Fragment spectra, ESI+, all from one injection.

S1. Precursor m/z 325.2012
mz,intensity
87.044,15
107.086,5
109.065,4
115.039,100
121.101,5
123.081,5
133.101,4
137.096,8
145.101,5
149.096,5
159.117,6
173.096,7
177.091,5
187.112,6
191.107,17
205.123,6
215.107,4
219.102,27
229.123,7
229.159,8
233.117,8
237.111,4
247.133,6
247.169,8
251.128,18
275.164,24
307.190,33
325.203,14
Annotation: Ion formula C18H29O5+; adduct and structure open. RT 514 s.
Peak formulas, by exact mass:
325.203 = C18H29O5+ (precursor)
307.190 = C18H27O4+ loss of H2O
275.164 = C17H23O3+ loss of CH6O2
251.128 = C14H19O4+ loss of C4H10O
247.169 = C16H23O2+ loss of C2H6O3
247.133 = C15H19O3+ loss of C3H10O2
237.111 = C13H17O4+ loss of C5H12O
229.159 = C16H21O+ loss of C2H8O4
229.123 = C15H17O2+ loss of C3H12O3
205.123 = C13H17O2+
191.107 = C12H15O2+
177.091 = C11H13O2+
173.096 = C12H13O+
159.117 = C12H15+
149.096 = C10H13O+
145.101 = C11H13+
137.096 = C9H13O+
133.101 = C10H13+
123.081 = C8H11O+
121.101 = C9H13+
115.039 = C5H7O3+
109.065 = C7H9O+
107.086 = C8H11+
87.044 = C4H7O2+

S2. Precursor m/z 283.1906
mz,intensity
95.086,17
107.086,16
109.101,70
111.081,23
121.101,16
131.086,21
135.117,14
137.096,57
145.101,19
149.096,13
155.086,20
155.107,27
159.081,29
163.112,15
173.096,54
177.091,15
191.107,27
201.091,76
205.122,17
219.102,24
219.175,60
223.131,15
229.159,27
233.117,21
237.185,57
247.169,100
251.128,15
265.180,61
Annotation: Ion formula C16H27O4+; adduct and structure open. RT 515 s.
Peak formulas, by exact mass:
265.180 = C16H25O3+ loss of H2O
247.169 = C16H23O2+ loss of 2 H2O
237.185 = C15H25O2+ loss of CH2O2
229.159 = C16H21O+ loss of 3 H2O
219.175 = C15H23O+ loss of CH2O2 + H2O
205.122 = C13H17O2+ loss of C3H10O2
163.112 = C11H15O+
155.107 = C9H15O2+
155.086 = C12H11+
149.096 = C10H13O+
145.101 = C11H13+
137.096 = C9H13O+
135.117 = C10H15+
131.086 = C10H11+
121.101 = C9H13+
111.081 = C7H11O+
109.101 = C8H13+
107.086 = C8H11+
95.086 = C7H11+

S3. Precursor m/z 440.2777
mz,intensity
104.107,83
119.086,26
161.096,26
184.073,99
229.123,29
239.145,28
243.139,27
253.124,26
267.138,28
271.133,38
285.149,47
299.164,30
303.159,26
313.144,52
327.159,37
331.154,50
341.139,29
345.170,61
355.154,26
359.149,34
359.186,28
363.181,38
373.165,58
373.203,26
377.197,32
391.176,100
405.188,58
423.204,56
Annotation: LPC 12:0, C20H42NO7P, [M+H]+; lysophosphatidylcholine by its class-specific fragments. RT 515 s.
Peak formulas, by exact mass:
229.123 = C15H17O2+
184.073 = C5H15NO4P+
161.096 = C11H13O+
119.086 = C9H11+
104.107 = C5H14NO+

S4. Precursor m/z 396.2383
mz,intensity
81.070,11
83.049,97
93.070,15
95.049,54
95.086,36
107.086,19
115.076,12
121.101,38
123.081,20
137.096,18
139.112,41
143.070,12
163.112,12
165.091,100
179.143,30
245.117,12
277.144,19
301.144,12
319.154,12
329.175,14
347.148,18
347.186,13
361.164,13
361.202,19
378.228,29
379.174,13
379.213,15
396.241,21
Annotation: Ion formula C21H34NO6+; adduct and structure open. RT 518 s.
Peak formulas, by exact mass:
396.241 = C21H34NO6+ (precursor)
379.213 = C21H31O6+ loss of NH3
378.228 = C21H32NO5+ loss of H2O
361.202 = C21H29O5+ loss of H2O + NH3
347.186 = C20H27O5+ loss of CH7NO
329.175 = C20H25O4+ loss of CH9NO2
319.154 = C18H23O5+ loss of C3H11NO
301.144 = C18H21O4+ loss of C3H13NO2
277.144 = C16H21O4+
179.143 = C12H19O+
165.091 = C10H13O2+
163.112 = C11H15O+
143.070 = C7H11O3+
139.112 = C9H15O+
137.096 = C9H13O+
123.081 = C8H11O+
121.101 = C9H13+
115.076 = C6H11O2+
107.086 = C8H11+
95.086 = C7H11+
95.049 = C6H7O+
93.070 = C7H9+
83.049 = C5H7O+
81.070 = C6H9+

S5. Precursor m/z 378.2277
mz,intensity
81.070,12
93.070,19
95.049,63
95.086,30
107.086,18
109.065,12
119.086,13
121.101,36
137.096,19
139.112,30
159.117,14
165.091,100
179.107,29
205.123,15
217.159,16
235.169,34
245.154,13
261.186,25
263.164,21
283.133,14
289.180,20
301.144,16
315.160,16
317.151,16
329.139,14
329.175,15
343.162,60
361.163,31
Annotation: Ion formula C21H32NO5+; adduct and structure open. RT 519 s.
Peak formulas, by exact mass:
329.175 = C20H25O4+ loss of CH7NO
315.160 = C19H23O4+ loss of C2H9NO
301.144 = C18H21O4+ loss of C3H11NO
289.180 = C18H25O3+ loss of C3H7NO2
283.133 = C18H19O3+ loss of C3H13NO2
263.164 = C16H23O3+
261.186 = C17H25O2+
245.154 = C16H21O2+
235.169 = C15H23O2+
217.159 = C15H21O+
205.123 = C13H17O2+
179.107 = C11H15O2+
165.091 = C10H13O2+
159.117 = C12H15+
139.112 = C9H15O+
137.096 = C9H13O+
121.101 = C9H13+
119.086 = C9H11+
109.065 = C7H9O+
107.086 = C8H11+
95.086 = C7H11+
95.049 = C6H7O+
93.070 = C7H9+
81.070 = C6H9+

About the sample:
Source given for the study: Ocean Environmental Samples
Acquired on: Q Exactive
Method: Q Exactive
Setting: ocean, CCE P2107 cruise
Dataset: 220420 CCEP2107JA EnvMetabOrbi
Repository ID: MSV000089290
